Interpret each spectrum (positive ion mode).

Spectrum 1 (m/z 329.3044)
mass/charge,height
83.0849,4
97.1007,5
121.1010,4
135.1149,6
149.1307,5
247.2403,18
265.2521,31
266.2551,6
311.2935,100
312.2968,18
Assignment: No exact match. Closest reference: Methyl 12-hydroxyoctadecanoate, CCCCCCC(O)CCCCCCCCCCC(=O)OC ([M+H]+ 315.2894), shifted by +14.0157 (+CH2). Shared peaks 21, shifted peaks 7. Likely C20H40O3, observed as [M+H]+. Suggests one more CH2 (methylated form or homolog). The formula is firmer than the structure. Elutes at 10.1 min.
Peaks:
- 83.0849: C6H11+
- 97.1007: C7H13+
- 121.1010: C9H13+
- 149.1307: C11H17+
- 247.2403: C18H31+ loss of C2H10O3
- 265.2521: C18H33O+ loss of C2H8O2
- 311.2935: C20H39O2+ loss of H2O

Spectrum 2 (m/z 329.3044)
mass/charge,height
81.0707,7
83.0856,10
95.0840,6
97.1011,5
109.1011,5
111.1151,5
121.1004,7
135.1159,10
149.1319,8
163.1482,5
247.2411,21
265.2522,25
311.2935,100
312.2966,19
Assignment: C20H41O3+; most likely C20H40O3 as [M+H]+. No structure assigned. Class: Fatty Acyls. (p = 1.00). Elutes at 10.1 min.
Peaks:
- 83.0856: C6H11+
- 95.0840: C7H11+
- 97.1011: C7H13+
- 109.1011: C8H13+
- 121.1004: C9H13+
- 135.1159: C10H15+
- 149.1319: C11H17+
- 163.1482: C12H19+
- 247.2411: C18H31+ loss of C2H10O3
- 265.2522: C18H33O+ loss of C2H8O2
- 311.2935: C20H39O2+ loss of H2O
Chance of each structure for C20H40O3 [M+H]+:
- 9% ethyl 12-hydroxyoctadecanoate, CCCCCCC(O)CCCCCCCCCCC(=O)OCC
- 7% ethyl 10-hydroxyoctadecanoate, CCCCCCCCC(O)CCCCCCCCC(=O)OCC
- 6% ethyl 9-hydroxyoctadecanoate, CCCCCCCCCC(O)CCCCCCCC(=O)OCC
- 78% something else

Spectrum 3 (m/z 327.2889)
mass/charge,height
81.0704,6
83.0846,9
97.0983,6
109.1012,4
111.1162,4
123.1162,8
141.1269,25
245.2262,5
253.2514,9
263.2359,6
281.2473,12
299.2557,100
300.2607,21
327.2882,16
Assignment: C20H39O3+; most likely C20H38O3 as [M+H]+. No structure assigned. (p = 0.97). Elutes at 10.3 min.
Peaks:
- 81.0704: C6H9+
- 83.0846: C6H11+
- 109.1012: C8H13+
- 111.1162: C8H15+
- 123.1162: C9H15+
- 141.1269: C9H17O+
- 245.2262: C18H29+ loss of C2H10O3
- 253.2514: C17H33O+ loss of C3H6O2
- 263.2359: C18H31O+ loss of C2H8O2
- 281.2473: C18H33O2+ loss of C2H6O
- 299.2557: C18H35O3+ loss of C2H4
- 327.2882: C20H39O3+ precursor
Chance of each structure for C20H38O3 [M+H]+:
- 25% ethyl 10-oxooctadecanoate, CCCCCCCCC(=O)CCCCCCCCC(=O)OCC
- 75% something else

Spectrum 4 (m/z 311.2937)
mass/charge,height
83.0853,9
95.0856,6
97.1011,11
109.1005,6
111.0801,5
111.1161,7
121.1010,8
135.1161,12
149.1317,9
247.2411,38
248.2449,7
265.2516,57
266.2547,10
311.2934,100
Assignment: C20H38O2, seen as [M+H]+: FA 18:1 ethyl ester. Double-bond position and branching are not determined. (fatty acid ester) Possibly an in-source product of scan 1. Elutes at 10.1 min.
Peaks:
- 83.0853: C6H11+
- 95.0856: C7H11+
- 97.1011: C7H13+
- 109.1005: C8H13+
- 111.0801: C7H11O+
- 111.1161: C8H15+
- 121.1010: C9H13+
- 135.1161: C10H15+
- 149.1317: C11H17+
- 247.2411: C18H31+ loss of C2H8O2
- 265.2516: C18H33O+ loss of C2H6O
- 311.2934: C20H39O2+ precursor

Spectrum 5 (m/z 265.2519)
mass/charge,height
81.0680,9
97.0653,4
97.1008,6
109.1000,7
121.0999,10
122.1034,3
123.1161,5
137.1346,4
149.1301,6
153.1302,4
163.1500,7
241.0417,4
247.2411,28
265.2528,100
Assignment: The ion is C18H33O+. (p = 1.00). Elutes at 10.1 min.
Peaks:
- 97.0653: C6H9O+
- 97.1008: C7H13+
- 109.1000: C8H13+
- 121.0999: C9H13+
- 123.1161: C9H15+
- 247.2411: C18H31+ loss of H2O
- 265.2528: C18H33O+ precursor

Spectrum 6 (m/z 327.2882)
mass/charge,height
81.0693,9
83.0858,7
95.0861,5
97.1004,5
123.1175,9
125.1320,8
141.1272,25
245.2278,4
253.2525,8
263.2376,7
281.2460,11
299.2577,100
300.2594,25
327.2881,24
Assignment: C20H39O3+; most likely C20H38O3 as [M+H]+. No structure assigned. (p = 0.97). Elutes at 10.4 min.
Peaks:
- 81.0693: C6H9+
- 83.0858: C6H11+
- 97.1004: C7H13+
- 125.1320: C9H17+
- 141.1272: C9H17O+
- 253.2525: C17H33O+ loss of C3H6O2
- 281.2460: C18H33O2+ loss of C2H6O
- 299.2577: C18H35O3+ loss of C2H4
- 327.2881: C20H39O3+ precursor
Chance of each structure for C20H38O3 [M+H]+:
- 25% ethyl 10-oxooctadecanoate, CCCCCCCCC(=O)CCCCCCCCC(=O)OCC
- 75% something else

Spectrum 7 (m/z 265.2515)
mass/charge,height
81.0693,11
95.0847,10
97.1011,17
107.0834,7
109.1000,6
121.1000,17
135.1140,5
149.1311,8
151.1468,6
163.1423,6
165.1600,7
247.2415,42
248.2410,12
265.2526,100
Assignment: The ion is C18H33O+. (p = 1.00). Elutes at 10.1 min.
Peaks:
- 81.0693: C6H9+
- 95.0847: C7H11+
- 97.1011: C7H13+
- 109.1000: C8H13+
- 121.1000: C9H13+
- 149.1311: C11H17+
- 151.1468: C11H19+
- 247.2415: C18H31+ loss of H2O
- 265.2526: C18H33O+ precursor

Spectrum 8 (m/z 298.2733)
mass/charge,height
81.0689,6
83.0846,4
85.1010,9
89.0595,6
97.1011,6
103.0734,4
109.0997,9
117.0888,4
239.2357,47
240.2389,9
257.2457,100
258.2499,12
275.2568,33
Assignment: The ion is C18H36NO2+. (p = 0.95). Elutes at 10.0 min.
Peaks:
- 81.0689: C6H9+
- 83.0846: C6H11+
- 85.1010: C6H13+
- 97.1011: C7H13+
- 109.0997: C8H13+
- 239.2357: C16H31O+ loss of C2H5NO
- 257.2457: C16H33O2+ loss of C2H3N

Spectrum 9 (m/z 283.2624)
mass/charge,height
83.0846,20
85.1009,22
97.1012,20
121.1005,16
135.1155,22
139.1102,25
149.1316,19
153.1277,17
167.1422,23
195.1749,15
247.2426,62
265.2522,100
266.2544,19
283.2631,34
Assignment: The ion is C18H35O2+. (p = 1.00). Elutes at 10.2 min.
Peaks:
- 83.0846: C6H11+
- 85.1009: C6H13+
- 97.1012: C7H13+
- 121.1005: C9H13+
- 135.1155: C10H15+
- 139.1102: C9H15O+
- 149.1316: C11H17+
- 167.1422: C11H19O+
- 265.2522: C18H33O+ loss of H2O
- 283.2631: C18H35O2+ precursor

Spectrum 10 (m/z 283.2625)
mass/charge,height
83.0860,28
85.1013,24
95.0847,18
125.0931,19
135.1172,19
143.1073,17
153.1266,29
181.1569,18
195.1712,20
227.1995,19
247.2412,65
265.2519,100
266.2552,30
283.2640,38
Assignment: The ion is C18H35O2+. (p = 1.00). Elutes at 10.2 min.
Peaks:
- 83.0860: C6H11+
- 85.1013: C6H13+
- 95.0847: C7H11+
- 135.1172: C10H15+
- 153.1266: C10H17O+
- 181.1569: C12H21O+
- 227.1995: C14H27O2+ loss of C4H8
- 247.2412: C18H31+ loss of 2 H2O
- 265.2519: C18H33O+ loss of H2O
- 283.2640: C18H35O2+ precursor

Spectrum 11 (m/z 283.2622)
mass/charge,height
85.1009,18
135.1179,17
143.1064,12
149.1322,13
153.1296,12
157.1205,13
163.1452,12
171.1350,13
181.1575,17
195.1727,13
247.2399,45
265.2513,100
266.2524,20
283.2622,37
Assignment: The ion is C18H35O2+. (p = 1.00). Elutes at 10.2 min.
Peaks:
- 85.1009: C6H13+
- 143.1064: C8H15O2+
- 149.1322: C11H17+
- 157.1205: C9H17O2+
- 181.1575: C12H21O+
- 195.1727: C13H23O+ loss of C5H12O
- 247.2399: C18H31+ loss of 2 H2O
- 265.2513: C18H33O+ loss of H2O
- 283.2622: C18H35O2+ precursor

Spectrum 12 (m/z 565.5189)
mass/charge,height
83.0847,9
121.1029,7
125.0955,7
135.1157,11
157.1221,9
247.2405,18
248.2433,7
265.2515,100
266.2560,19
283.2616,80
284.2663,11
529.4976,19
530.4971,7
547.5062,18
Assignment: The ion is C36H69O4+. (p = 1.00). Elutes at 10.3 min.
Peaks:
- 83.0847: C6H11+
- 125.0955: C8H13O+
- 135.1157: C10H15+
- 157.1221: C9H17O2+
- 247.2405: C18H31+
- 265.2515: C18H33O+
- 283.2616: C18H35O2+
- 529.4976: C36H65O2+ loss of 2 H2O
- 547.5062: C36H67O3+ loss of H2O

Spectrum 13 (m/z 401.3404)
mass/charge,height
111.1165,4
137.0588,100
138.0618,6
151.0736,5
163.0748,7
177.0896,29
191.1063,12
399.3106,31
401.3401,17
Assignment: The ion is C27H45O2+. Class: Prenol lipids. (p = 0.99). Elutes at 10.0 min.
Peaks:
- 111.1165: C8H15+
- 137.0588: C8H9O2+
- 151.0736: C9H11O2+
- 163.0748: C10H11O2+
- 177.0896: C11H13O2+
- 191.1063: C12H15O2+
- 401.3401: C27H45O2+ precursor
Chance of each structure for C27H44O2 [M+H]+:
- 30% CC(=CCCC1(C)CCc2cc(O)cc(C)c2O1)CCCC(C)CCCC(C)C
- 70% something else

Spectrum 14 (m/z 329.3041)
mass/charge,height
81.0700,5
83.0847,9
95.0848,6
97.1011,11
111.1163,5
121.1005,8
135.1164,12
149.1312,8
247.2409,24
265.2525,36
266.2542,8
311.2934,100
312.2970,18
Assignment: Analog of Methyl 12-hydroxyoctadecanoate (CCCCCCC(O)CCCCCCCCCCC(=O)OC); mass difference +14.0157, +CH2. (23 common, 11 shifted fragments) So [M+H]+ of C20H40O3. Reads as one more CH2 (methylated form or homolog). Treat the relationship as a lead only. Elutes at 10.1 min.
Peaks:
- 81.0700: C6H9+
- 83.0847: C6H11+
- 95.0848: C7H11+
- 97.1011: C7H13+
- 111.1163: C8H15+
- 121.1005: C9H13+
- 135.1164: C10H15+
- 149.1312: C11H17+
- 247.2409: C18H31+ loss of C2H10O3
- 265.2525: C18H33O+ loss of C2H8O2
- 311.2934: C20H39O2+ loss of H2O

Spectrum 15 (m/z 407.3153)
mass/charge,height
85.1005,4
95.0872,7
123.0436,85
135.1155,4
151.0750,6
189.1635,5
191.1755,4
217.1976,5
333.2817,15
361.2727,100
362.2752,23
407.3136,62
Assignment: C25H43O4+; most likely C25H42O4 as [M+H]+. No structure assigned. (p = 0.94). Elutes at 9.8 min.
Peaks:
- 85.1005: C6H13+
- 123.0436: C7H7O2+
- 135.1155: C10H15+
- 151.0750: C9H11O2+
- 189.1635: C14H21+
- 361.2727: C23H37O3+ loss of C2H6O
- 407.3136: C25H43O4+ precursor

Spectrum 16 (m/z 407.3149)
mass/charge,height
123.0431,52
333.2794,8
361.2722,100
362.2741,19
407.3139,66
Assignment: C25H43O4+; most likely C25H42O4 as [M+H]+. No structure assigned. Class: Fatty Acyls. (p = 0.96). Elutes at 9.9 min.
Peaks:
- 123.0431: C7H7O2+
- 361.2722: C23H37O3+ loss of C2H6O
- 407.3139: C25H43O4+ precursor

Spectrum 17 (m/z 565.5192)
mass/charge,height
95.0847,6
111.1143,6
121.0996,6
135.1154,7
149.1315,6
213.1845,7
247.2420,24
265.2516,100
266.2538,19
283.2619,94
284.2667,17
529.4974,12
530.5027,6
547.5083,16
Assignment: The ion is C36H69O4+. Class: Fatty Acyls. (p = 1.00). Elutes at 10.2 min.
Peaks:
- 95.0847: C7H11+
- 121.0996: C9H13+
- 135.1154: C10H15+
- 149.1315: C11H17+
- 213.1845: C13H25O2+
- 247.2420: C18H31+
- 265.2516: C18H33O+
- 283.2619: C18H35O2+
- 529.4974: C36H65O2+ loss of 2 H2O
- 547.5083: C36H67O3+ loss of H2O

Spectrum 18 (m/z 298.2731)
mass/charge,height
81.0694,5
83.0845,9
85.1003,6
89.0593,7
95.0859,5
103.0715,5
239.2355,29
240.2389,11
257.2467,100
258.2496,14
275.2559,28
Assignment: The ion is C18H36NO2+. (p = 0.95). Elutes at 10.0 min.
Peaks:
- 81.0694: C6H9+
- 83.0845: C6H11+
- 85.1003: C6H13+
- 95.0859: C7H11+
- 239.2355: C16H31O+ loss of C2H5NO
- 257.2467: C16H33O2+ loss of C2H3N

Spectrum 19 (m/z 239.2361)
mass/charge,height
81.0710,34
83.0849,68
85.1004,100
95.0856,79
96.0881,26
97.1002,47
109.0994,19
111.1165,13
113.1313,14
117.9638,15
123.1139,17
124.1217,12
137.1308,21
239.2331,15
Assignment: The ion is C16H31O+. Class: Fatty Acyls. Possibly formed in the source. (p = 1.00). Elutes at 10.0 min.
Peaks:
- 83.0849: C6H11+
- 85.1004: C6H13+
- 95.0856: C7H11+
- 97.1002: C7H13+
- 111.1165: C8H15+
- 113.1313: C8H17+
- 137.1308: C10H17+
- 239.2331: C16H31O+ precursor

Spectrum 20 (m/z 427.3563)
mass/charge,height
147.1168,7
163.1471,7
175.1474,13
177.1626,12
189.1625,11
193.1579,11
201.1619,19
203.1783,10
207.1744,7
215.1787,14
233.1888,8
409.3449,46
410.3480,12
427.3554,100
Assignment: The ion is C29H47O2+. (p = 1.00). Elutes at 9.7 min.
Peaks:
- 147.1168: C11H15+
- 163.1471: C12H19+
- 175.1474: C13H19+
- 177.1626: C13H21+
- 189.1625: C14H21+
- 193.1579: C13H21O+
- 201.1619: C15H21+
- 203.1783: C15H23+
- 207.1744: C14H23O+
- 215.1787: C16H23+
- 233.1888: C16H25O+
- 409.3449: C29H45O+ loss of H2O
- 427.3554: C29H47O2+ precursor

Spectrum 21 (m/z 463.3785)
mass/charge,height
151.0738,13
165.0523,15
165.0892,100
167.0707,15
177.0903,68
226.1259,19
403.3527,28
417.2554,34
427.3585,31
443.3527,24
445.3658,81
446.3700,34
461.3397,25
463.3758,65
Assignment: The ion is C29H51O4+. (p = 0.92). Elutes at 10.5 min.
Peaks:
- 151.0738: C9H11O2+
- 165.0892: C10H13O2+
- 177.0903: C11H13O2+
- 403.3527: C27H47O2+ loss of C2H4O2
- 445.3658: C29H49O3+ loss of H2O
- 463.3758: C29H51O4+ precursor
Chance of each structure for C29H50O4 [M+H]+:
- 20% Alpha-Tocospiro A, CC(=O)C1(O)C(C)=C(C)C(=O)C12CCC(C)(CCCC(C)CCCC(C)CCCC(C)C)O2
- 8% CC(=O)C12OC(C)(CCCC(C)CCCC(C)CCCC(C)C)CCC1(O)C(=O)C(C)=C2C
- 5% CC1=C(C)C2(OO)OC(C)(CCCC(C)CCCC(C)CCCC(C)C)CCC2=C(C)C1=O
- 67% something else

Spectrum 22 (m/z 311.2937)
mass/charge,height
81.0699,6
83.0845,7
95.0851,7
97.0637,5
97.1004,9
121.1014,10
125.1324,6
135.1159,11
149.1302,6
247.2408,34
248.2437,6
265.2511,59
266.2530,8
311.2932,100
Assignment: C20H39O2+; most likely C20H38O2 as [M+H]+. No structure assigned. Class: Fatty Acyls. (p = 0.98). Elutes at 10.1 min.
Peaks:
- 81.0699: C6H9+
- 83.0845: C6H11+
- 95.0851: C7H11+
- 97.0637: C6H9O+
- 97.1004: C7H13+
- 121.1014: C9H13+
- 125.1324: C9H17+
- 135.1159: C10H15+
- 247.2408: C18H31+ loss of C2H8O2
- 265.2511: C18H33O+ loss of C2H6O
- 311.2932: C20H39O2+ precursor

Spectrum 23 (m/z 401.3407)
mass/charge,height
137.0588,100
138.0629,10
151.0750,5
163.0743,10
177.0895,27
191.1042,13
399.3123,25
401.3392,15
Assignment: The ion is C27H45O2+. Class: Prenol lipids. (p = 0.99). Elutes at 10.0 min.
Peaks:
- 137.0588: C8H9O2+
- 151.0750: C9H11O2+
- 163.0743: C10H11O2+
- 177.0895: C11H13O2+
- 401.3392: C27H45O2+ precursor
Chance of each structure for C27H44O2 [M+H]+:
- 30% CC(=CCCC1(C)CCc2cc(O)cc(C)c2O1)CCCC(C)CCCC(C)C
- 70% something else

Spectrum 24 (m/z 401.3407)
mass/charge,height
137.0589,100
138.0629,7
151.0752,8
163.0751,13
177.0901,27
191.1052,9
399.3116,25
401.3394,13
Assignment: The ion is C27H45O2+. Class: Prenol lipids. (p = 0.99). Elutes at 10.0 min.
Peaks:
- 137.0589: C8H9O2+
- 151.0752: C9H11O2+
- 163.0751: C10H11O2+
- 177.0901: C11H13O2+
- 191.1052: C12H15O2+
- 401.3394: C27H45O2+ precursor
Chance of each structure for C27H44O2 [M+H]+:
- 30% CC(=CCCC1(C)CCc2cc(O)cc(C)c2O1)CCCC(C)CCCC(C)C
- 70% something else

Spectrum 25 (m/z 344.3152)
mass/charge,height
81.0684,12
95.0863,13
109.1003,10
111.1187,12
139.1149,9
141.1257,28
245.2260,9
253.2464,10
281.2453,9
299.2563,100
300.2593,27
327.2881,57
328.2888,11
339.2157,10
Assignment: C20H42NO3+; most likely C20H38O3 as [M+NH4]+. No structure assigned. Class: Fatty Acyls. (p = 0.94). Elutes at 10.4 min.
Peaks:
- 81.0684: C6H9+
- 109.1003: C8H13+
- 141.1257: C9H17O+
- 245.2260: C18H29+ loss of C2H13NO3
- 281.2453: C18H33O2+ loss of C2H9NO
- 299.2563: C18H35O3+ loss of C2H7N
- 327.2881: C20H39O3+ loss of NH3
Chance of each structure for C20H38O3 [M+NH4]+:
- 15% ethyl 10-oxooctadecanoate, CCCCCCCCC(=O)CCCCCCCCC(=O)OCC
- 85% something else

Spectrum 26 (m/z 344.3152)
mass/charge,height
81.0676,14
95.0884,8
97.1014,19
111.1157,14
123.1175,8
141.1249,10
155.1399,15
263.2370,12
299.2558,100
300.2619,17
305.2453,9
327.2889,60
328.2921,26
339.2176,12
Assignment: The ion is C20H42NO3+. (p = 0.96). Elutes at 10.4 min.
Peaks:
- 97.1014: C7H13+
- 111.1157: C8H15+
- 263.2370: C18H31O+ loss of C2H11NO2
- 299.2558: C18H35O3+ loss of C2H7N
- 327.2889: C20H39O3+ loss of NH3

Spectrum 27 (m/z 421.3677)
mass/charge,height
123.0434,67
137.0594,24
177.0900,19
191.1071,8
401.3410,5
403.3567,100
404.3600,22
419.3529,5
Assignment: C27H49O3+; most likely C27H48O3 as [M+H]+. No structure assigned. Class: Fatty Acyls. (p = 0.96). Elutes at 10.2 min.
Peaks:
- 123.0434: C7H7O2+
- 137.0594: C8H9O2+
- 177.0900: C11H13O2+
- 403.3567: C27H47O2+ loss of H2O

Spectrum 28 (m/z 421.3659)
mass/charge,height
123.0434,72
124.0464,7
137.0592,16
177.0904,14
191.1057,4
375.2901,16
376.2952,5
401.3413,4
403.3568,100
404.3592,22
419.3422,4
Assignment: C27H49O3+; most likely C27H48O3 as [M+H]+. No structure assigned. Class: Fatty Acyls. (p = 0.96). Elutes at 10.2 min.
Peaks:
- 123.0434: C7H7O2+
- 137.0592: C8H9O2+
- 177.0904: C11H13O2+
- 191.1057: C12H15O2+
- 403.3568: C27H47O2+ loss of H2O

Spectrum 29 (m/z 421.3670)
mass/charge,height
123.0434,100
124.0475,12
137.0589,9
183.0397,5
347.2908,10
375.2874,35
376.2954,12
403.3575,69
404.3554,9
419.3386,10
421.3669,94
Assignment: C27H49O3+; most likely C27H48O3 as [M+H]+. No structure assigned. (p = 0.97). Elutes at 10.3 min.
Peaks:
- 123.0434: C7H7O2+
- 137.0589: C8H9O2+
- 347.2908: C23H39O2+ loss of C4H10O
- 403.3575: C27H47O2+ loss of H2O
- 421.3669: C27H49O3+ precursor

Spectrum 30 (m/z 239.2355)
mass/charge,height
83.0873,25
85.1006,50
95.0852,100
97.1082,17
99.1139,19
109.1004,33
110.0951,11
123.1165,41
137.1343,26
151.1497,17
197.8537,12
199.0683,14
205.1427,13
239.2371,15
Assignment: The ion is C16H31O+. Possibly formed in the source. (p = 0.99). Elutes at 10.0 min.
Peaks:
- 85.1006: C6H13+
- 95.0852: C7H11+
- 109.1004: C8H13+
- 123.1165: C9H15+
- 239.2371: C16H31O+ precursor

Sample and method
Organism: Mus musculus
Acquired on: Bruker impact HD (Q-TOF)
Preparation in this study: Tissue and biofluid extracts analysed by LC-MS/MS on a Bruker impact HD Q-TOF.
Time: embryonic day 17.5
Treatment: poly(I:C) (maternal immune stimulation)
Material: feces
Dataset: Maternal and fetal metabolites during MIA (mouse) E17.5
